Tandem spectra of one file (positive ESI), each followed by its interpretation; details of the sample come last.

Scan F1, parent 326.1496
  [140.049,7] "C10H6N+"
  [167.060,99] "C11H7N2+"
  [168.063,10]
  [181.076,4]
  [185.071,100] "C11H9N2O+"
  [186.073,13]
  [194.071,4] "C12H8N3+"
  [195.055,16] "C12H7N2O+"
  [196.058,3]
  [212.081,11] "C12H10N3O+"
  [213.065,30] "C12H9N2O2+"
  [214.068,3]
  [224.082,3]
  [262.133,7] "C17H16N3+ (loss of CH2O2 + H2O)"
  [263.137,3]
  [280.144,58] "C17H18N3O+ (loss of CH2O2)"
  [281.146,9]
  [326.149,3] "C18H20N3O3+ (precursor)"
-> Ion C18H20N3O3+, likely [M+H]+ of C18H19N3O3; structure open. It comes off at 6.0 min.
Possible structures for C18H19N3O3 [M+H]+ (probability): CCC(C)C(NC(=O)c1cc2c(cn1)[nH]c1ccccc12)C(=O)O, p=12% | CCC(C)C(NC(=O)c1nccc2c1[nH]c1ccccc12)C(=O)O (in silico), p=9% | CC(C)CC(NC(=O)c1cc2c(cn1)[nH]c1ccccc12)C(=O)O, p=5% | other, p=74%

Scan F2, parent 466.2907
  [96.087,11]
  [98.984,11] "H4O4P+"
  [123.122,10]
  [124.014,9] "C2H7NO3P+"
  [135.119,12] "C10H15+"
  [173.020,16] "C3H10O6P+"
  [183.152,9]
  [211.144,11] "C9H24O3P+"
  [233.225,16] "C17H29+"
  [251.229,12]
  [294.277,21] "C19H36NO+"
  [295.279,11]
  [308.944,22]
  [325.272,100] "C20H37O3+"
  [326.275,27]
  [351.662,9]
  [424.018,9]
  [459.169,10]
-> Lipid: LPE 17:1 (C22H44NO7P, [M+H]+). Double-bond position and branching are not determined. It comes off at 6.4 min.

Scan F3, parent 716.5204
  [97.102,7] "C7H13+"
  [111.118,8] "C8H15+"
  [123.117,6] "C9H15+"
  [153.128,7] "C10H17O+"
  [177.163,7] "C13H21+"
  [219.209,5] "C16H27+"
  [237.221,9] "C16H29O+"
  [265.254,8] "C18H33O+"
  [280.264,12] "C18H34NO+"
  [301.140,5] "C11H26O7P+"
  [308.286,6]
  [327.227,6]
  [339.294,6]
  [345.243,6] "C22H33O3+"
  [575.500,100] "C37H67O4+"
  [576.505,41]
  [577.507,15]
  [578.505,5]
-> Level 3: PE 34:2 | C39H74NO8P | [M+H]+. Sum composition; the individual chains are not resolved. It comes off at 7.4 min.

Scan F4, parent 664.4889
  [87.103,12]
  [111.119,13] "C8H15+"
  [191.113,12]
  [211.206,23] "C14H27O+"
  [225.221,20] "C15H29O+"
  [229.155,12]
  [254.245,27] "C16H32NO+"
  [321.237,18]
  [349.258,12]
  [350.281,15]
  [363.248,14]
  [369.155,12]
  [375.934,12]
  [494.260,12]
  [523.470,100] "C33H63O4+"
  [524.472,46]
  [622.024,61]
  [623.028,17]
-> phosphatidylethanolamine; PE 30:0; C35H70NO8P; [M+H]+. Sum composition; the individual chains are not resolved. It comes off at 7.8 min.

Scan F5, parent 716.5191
  [85.063,5] "C5H9O+"
  [107.084,6] "C8H11+"
  [109.103,9] "C8H13+"
  [135.117,10] "C10H15+"
  [149.131,6] "C11H17+"
  [219.211,4] "C16H27+"
  [237.222,6] "C16H29O+"
  [239.095,5]
  [265.253,10] "C18H33O+"
  [280.264,6] "C18H34NO+"
  [281.266,6]
  [311.260,9] "C19H35O3+"
  [312.262,5]
  [339.291,6] "C21H39O3+"
  [351.250,6] "C21H35O4+"
  [575.501,100] "C37H67O4+"
  [576.503,55]
  [577.510,14]
-> phosphatidylethanolamine; PE 34:2; C39H74NO8P; [M+H]+. It comes off at 8.1 min.

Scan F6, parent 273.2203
  [97.066,16] "C6H9O+"
  [111.081,15] "C7H11O+"
  [129.070,12] "C10H9+"
  [131.086,13] "C10H11+"
  [133.102,14] "C10H13+"
  [135.080,19] "C9H11O+"
  [135.115,12]
  [145.100,26] "C11H13+"
  [159.116,16] "C12H15+"
  [163.109,22]
  [171.113,14]
  [173.132,16] "C13H17+"
  [187.146,18]
  [188.119,28]
  [201.163,36] "C15H21+ (loss of C4H8O)"
  [258.196,56]
  [259.203,26] "C18H27O+ (loss of CH2)"
  [273.220,100] "C19H29O+ (precursor)"
-> Ion formula C19H29O+; adduct and structure open. It comes off at 8.2 min.

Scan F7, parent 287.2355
  [95.084,40] "C7H11+"
  [105.068,30]
  [107.087,24] "C8H11+"
  [109.102,24] "C8H13+"
  [119.086,29] "C9H11+"
  [121.102,20] "C9H13+"
  [133.102,18] "C10H13+"
  [135.078,23]
  [135.115,23] "C10H15+"
  [145.104,19]
  [163.109,16]
  [179.141,17]
  [185.130,18]
  [215.179,18] "C16H23+ (loss of C4H8O)"
  [229.193,24] "C17H25+ (loss of C3H6O)"
  [259.204,20] "C18H27O+ (loss of C2H4)"
  [285.218,18]
  [287.236,100] "C20H31O+ (precursor)"
-> Ion formula C20H31O+; adduct and structure open. It comes off at 8.6 min.

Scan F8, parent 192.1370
  [75.924,10]
  [91.053,81] "C7H7+"
  [92.059,19]
  [95.055,12]
  [105.069,18] "C8H9+ (loss of C4H9NO)"
  [107.053,10]
  [109.063,10] "C7H9O+ (loss of C5H9N)"
  [118.060,10]
  [119.049,100] "C8H7O+ (loss of C4H11N)"
  [120.057,27]
  [123.044,11]
  [132.081,12] "C9H10N+ (loss of C3H8O)"
  [135.059,10]
  [136.088,11]
  [150.084,9]
  [158.088,9]
  [188.075,9]
  [192.135,17]
-> Ion C12H18NO+, likely [M+H]+ of C12H17NO; structure open. It comes off at 9.8 min.
Possible structures for C12H17NO [M+H]+ (probability): DEET, CCN(CC)C(=O)c1cccc(C)c1, p=25% | other, p=75%

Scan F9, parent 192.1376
  [78.874,11]
  [91.054,61] "C7H7+"
  [92.060,15]
  [93.070,8] "C7H9+ (loss of C5H9NO)"
  [107.052,15]
  [109.069,13]
  [118.064,8] "C8H8N+ (loss of C4H10O)"
  [119.048,100] "C8H7O+ (loss of C4H11N)"
  [119.082,10]
  [120.062,13]
  [121.055,13]
  [135.041,19]
  [138.067,12]
  [139.937,10]
  [149.104,10]
  [151.059,9]
  [177.007,8]
  [179.094,14]
-> Ion formula C12H18NO+; adduct and structure open. Class: Benzene and substituted derivatives. It comes off at 10.4 min.

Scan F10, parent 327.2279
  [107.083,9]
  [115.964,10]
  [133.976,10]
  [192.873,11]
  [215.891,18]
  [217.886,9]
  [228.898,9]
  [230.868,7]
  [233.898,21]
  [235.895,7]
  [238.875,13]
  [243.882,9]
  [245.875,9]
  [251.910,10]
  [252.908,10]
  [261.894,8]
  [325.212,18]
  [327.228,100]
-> Unassigned. It comes off at 10.6 min.

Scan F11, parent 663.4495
  [363.172,3]
  [380.237,3]
  [383.136,12]
  [384.139,5]
  [390.262,3]
  [439.201,29] "C26H32O4P+"
  [440.203,13]
  [495.264,100] "C30H40O4P+"
  [496.267,27]
  [497.271,10]
  [551.326,51] "C34H48O4P+"
  [551.403,3]
  [552.330,31]
  [553.331,8]
  [607.386,33]
  [608.390,22]
  [609.392,7]
  [663.447,16] "C42H64O4P+ (precursor)"
-> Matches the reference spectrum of Tris(2,4-di-tert-butylphenyl)phosphate. Formula C42H63O4P, ion [M+H]+, structure c1(C(C)(C)C)cc(C(C)(C)C)ccc1OP(=O)(Oc1ccc(C(C)(C)C)cc1C(C)(C)C)Oc1ccc(C(C)(C)C)cc1C(C)(C)C. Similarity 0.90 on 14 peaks. It comes off at 11.5 min.

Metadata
Source given for the study: environmental samples
Acquired on: maXis
Preparation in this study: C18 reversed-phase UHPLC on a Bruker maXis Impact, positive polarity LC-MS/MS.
Setting: cave
Material: bacterial isolate
Project: Cave Bacteria Metabolic Profiling
Tags: Cave Bacteria
